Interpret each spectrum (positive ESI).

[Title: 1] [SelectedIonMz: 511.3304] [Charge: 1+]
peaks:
81.0692, int 20 "C6H9+"
107.0850, int 18 "C8H11+"
109.1004, int 18 "C8H13+"
157.1059, int 17
161.0966, int 17 "C11H13O+"
173.0959, int 23 "C12H13O+"
203.1446, int 23 "C14H19O+"
219.1374, int 24 "C14H19O2+"
249.1514, int 33 "C15H21O3+"
347.2244, int 25 "C21H31O4+"
357.2085, int 19
371.2220, int 21
399.2558, int 37 "C25H35O4+"
421.2724, int 21 "C28H37O3+ (H10O5 lost)"
439.2867, int 38 "C28H39O4+ (H8O4 lost)"
457.2950, int 100 "C28H41O5+ (3 H2O lost)"
458.3004, int 18
475.3058, int 33 "C28H43O6+ (2 H2O lost)"
-> [M+H]+ of C28H46O8: CC(CC(O)C(C)(O)C1CCC2(O)C3=C(CCC12C)C1(C)CC(O)C(O)CC1C(=O)C3)C(C)(O)CO. Confidence 1.00. RT 2.1 min.
Structure candidates for C28H46O8 [M+H]+, most likely first: CC(CC(O)C(C)(O)C1CCC2(O)C3=C(CCC12C)C1(C)CC(O)C(O)CC1C(=O)C3)C(C)(O)CO, p=100%; not listed, p=0%

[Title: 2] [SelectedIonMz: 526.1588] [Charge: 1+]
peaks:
85.0281, int 6 "C4H5O2+"
109.0249, int 3
121.0636, int 2
127.0397, int 12 "C6H7O3+"
133.0686, int 3
134.9208, int 3
137.0558, int 2
153.0195, int 100 "C7H5O4+"
154.0205, int 11
155.0301, int 3
171.0306, int 18 "C7H7O5+"
177.0566, int 13
284.2485, int 3
297.0556, int 7
305.1506, int 2
315.0733, int 36 "C13H15O9+"
316.0836, int 7 "C16H14NO6+"
489.1378, int 3
-> Ion C23H28NO13+, likely [M+NH4]+ of C23H24O13; structure open. Confidence 0.96. RT 2.2 min.
Structure candidates for C23H24O13 [M+NH4]+, most likely first: O=C(OCC1OC(OC2CCC(=O)c3c(O)ccc(O)c32)C(O)C(O)C1O)c1cc(O)c(O)c(O)c1, p=30%; O=C(OCC1OC(OC2CCC(=O)c3ccc(O)c(O)c32)C(O)C(O)C1O)c1cc(O)c(O)c(O)c1, p=4%; not listed, p=66%

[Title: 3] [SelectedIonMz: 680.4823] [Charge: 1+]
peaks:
251.0447, int 9 "C12H12O4P+"
307.1074, int 5 "C16H20O4P+"
327.0739, int 13
328.0842, int 4
383.1370, int 37 "C22H24O4P+"
384.1424, int 9
439.2029, int 51 "C26H32O4P+"
440.2020, int 10 "C25H31NO4P+"
495.2632, int 74 "C30H40O4P+"
496.2661, int 21
551.3243, int 42 "C34H48O4P+"
552.3265, int 21
607.3867, int 59 "C38H56O4P+ (C4H11N lost)"
608.3865, int 15 "C37H55NO4P+ (C5H12 lost)"
609.4114, int 4
663.4474, int 100 "C42H64O4P+ (NH3 lost)"
664.4527, int 35
665.4864, int 4
-> The ion is C42H67NO4P+. Class: Organic phosphoric acids and derivatives. Confidence 0.94. RT 6.8 min.

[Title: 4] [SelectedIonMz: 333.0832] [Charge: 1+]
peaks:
79.0152, int 7
85.0243, int 4
107.0095, int 6
109.0289, int 12 "C6H5O2+"
125.0225, int 15 "C6H5O3+"
127.0405, int 11 "C6H7O3+"
143.0347, int 7 "C6H7O4+"
143.9306, int 5
153.0184, int 100 "C7H5O4+"
154.0381, int 9
171.0258, int 3
184.1179, int 5
208.1004, int 3
221.1150, int 4
267.0994, int 6
270.1863, int 4
297.0606, int 5 "C13H13O8+ (2 H2O lost)"
-> Ion C13H17O10+, likely [M+H]+ of C13H16O10; structure open. Confidence 0.91. RT 2.2 min.

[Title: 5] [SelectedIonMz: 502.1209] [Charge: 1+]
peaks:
81.0338, int 3
85.0285, int 1
97.0299, int 1
108.0459, int 1
109.0293, int 3
125.0253, int 1
127.0383, int 3
143.0348, int 3
145.0497, int 1
153.0190, int 100 "C7H5O4+"
154.0215, int 7
171.0289, int 9 "C7H7O5+"
297.0623, int 14 "C13H13O8+"
298.0691, int 1
315.0717, int 12 "C13H15O9+"
-> [M+NH4]+ of C20H20O14: O=C(OCC1OC(OC(=O)c2cc(O)c(O)c(O)c2)C(O)C(O)C1O)c1cc(O)c(O)c(O)c1, or an isomer much like it. Confidence 0.93. RT 1.7 min.
Structure candidates for C20H20O14 [M+NH4]+, most likely first: O=C(OCC1OC(OC(=O)c2cc(O)c(O)c(O)c2)C(O)C(O)C1O)c1cc(O)c(O)c(O)c1, p=35%; O=C(OCC1OC(O)C(O)C(OC(=O)c2cc(O)c(O)c(O)c2)C1O)c1cc(O)c(O)c(O)c1, p=3%; not listed, p=62%

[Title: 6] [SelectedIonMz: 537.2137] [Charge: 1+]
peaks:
117.0333, int 15 "C8H5O+"
135.0445, int 4
137.0596, int 8 "C8H9O2+"
142.0427, int 3
145.0277, int 42 "C9H5O2+"
146.0316, int 7
147.0408, int 2
149.0605, int 18 "C9H9O2+"
173.0655, int 2
174.0619, int 4
175.0771, int 4 "C11H11O2+"
176.9895, int 3
177.0553, int 100 "C10H9O3+"
189.0870, int 5
205.0318, int 3
219.1030, int 32 "C13H15O3+"
296.0998, int 3
363.1577, int 4
-> Ion C30H33O9+, likely [M+H]+ of C30H32O9; structure open. Confidence 0.96. RT 3.2 min.
Structure candidates for C30H32O9 [M+H]+, most likely first: 9-O-Feruloyllariciresinol, COc1cc(C=CC(=O)OCC2C(Cc3ccc(O)c(OC)c3)COC2c2ccc(O)c(OC)c2)ccc1O, p=44%; COc1cc(C=CC(=O)OCC2C(CO)Cc3cc(OC)c(O)cc3C2c2ccc(O)c(OC)c2)ccc1O, p=11%; not listed, p=45%

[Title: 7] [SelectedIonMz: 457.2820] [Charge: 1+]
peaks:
81.0685, int 15 "C6H9+"
93.0696, int 24 "C7H9+"
95.0860, int 19 "C7H11+"
107.0864, int 10 "C8H11+"
119.0841, int 12 "C9H11+"
121.1012, int 11 "C9H13+"
123.0806, int 32 "C8H11O+"
139.0759, int 30 "C8H11O2+"
147.1180, int 31 "C11H15+"
151.0748, int 22 "C9H11O2+"
165.1270, int 21 "C11H17O+"
167.1078, int 25 "C10H15O2+"
169.0856, int 23 "C9H13O3+"
175.1134, int 27 "C12H15O+"
193.1233, int 45 "C12H17O2+"
211.1342, int 100 "C12H19O3+"
212.1359, int 13
229.1445, int 62 "C12H21O4+"
-> The ion is C24H41O8+. Class: Fatty Acyls. Confidence 0.98. RT 2.0 min.

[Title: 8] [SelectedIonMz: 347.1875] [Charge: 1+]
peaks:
173.0957, int 8 "C12H13O+"
185.0979, int 8 "C13H13O+"
187.0792, int 5
199.1133, int 6 "C14H15O+"
201.0922, int 61 "C13H13O2+"
202.0937, int 6
213.0901, int 12 "C14H13O2+"
213.1260, int 6 "C15H17O+"
219.1019, int 7 "C13H15O3+"
227.1067, int 25 "C15H15O2+"
241.1206, int 5 "C16H17O2+"
241.1615, int 6 "C17H21O+"
265.1579, int 5 "C19H21O+ (CH6O4 lost)"
283.1702, int 8 "C19H23O2+ (CH2O2 + H2O lost)"
301.1516, int 5
301.1815, int 22 "C19H25O3+ (CH2O2 lost)"
329.1754, int 100 "C20H25O4+ (H2O lost)"
330.1801, int 17
-> Ion C20H27O5+, likely [M+H]+ of C20H26O5; structure open. Class: Prenol lipids. Confidence 0.95. RT 2.9 min.

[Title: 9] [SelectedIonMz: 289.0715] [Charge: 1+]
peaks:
107.0122, int 8
143.0889, int 4
145.0698, int 14
155.0531, int 7
158.0460, int 9
161.0614, int 12 "C10H9O2+"
173.0623, int 8
186.0324, int 9
201.0548, int 100 "C12H9O3+ (C3H4O3 lost)"
201.1242, int 5
202.0588, int 14
229.0532, int 34
230.0478, int 7
243.0660, int 5 "C14H11O4+ (CH2O2 lost)"
247.0474, int 4
257.0462, int 35 "C14H9O5+ (CH4O lost)"
275.0556, int 24 "C14H11O6+ (CH2 lost)"
276.0611, int 7
-> Ion C15H13O6+, likely [M+H]+ of C15H12O6; structure open. Confidence 0.91. RT 2.8 min.

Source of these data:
Mass spectrometer: Maxis II HD Bruker q-TOF
Material: 3-(5,6-dihydroxyheptyl)-4-methyl-2H-furan-5-one
Run type: standard
Data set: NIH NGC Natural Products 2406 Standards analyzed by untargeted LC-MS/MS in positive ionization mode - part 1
